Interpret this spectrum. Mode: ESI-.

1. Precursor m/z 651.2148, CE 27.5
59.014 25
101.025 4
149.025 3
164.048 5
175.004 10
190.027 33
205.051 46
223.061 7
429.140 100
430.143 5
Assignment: Best formula C27H40O18 as [M-H]-; not identified further.
Fragment ions: 429.140 C19H25O11-; 223.061 C11H11O5-; 205.051 C11H9O4-; 190.027 C10H6O4-•; 59.014 C2H3O2-

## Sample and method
Organism listed for the study: Aconitum carmichaelii
Acquired on: Q Exactive
Title: Reference metabolome of Aconitum carmichaelii, several tissues, redundant spectra removed
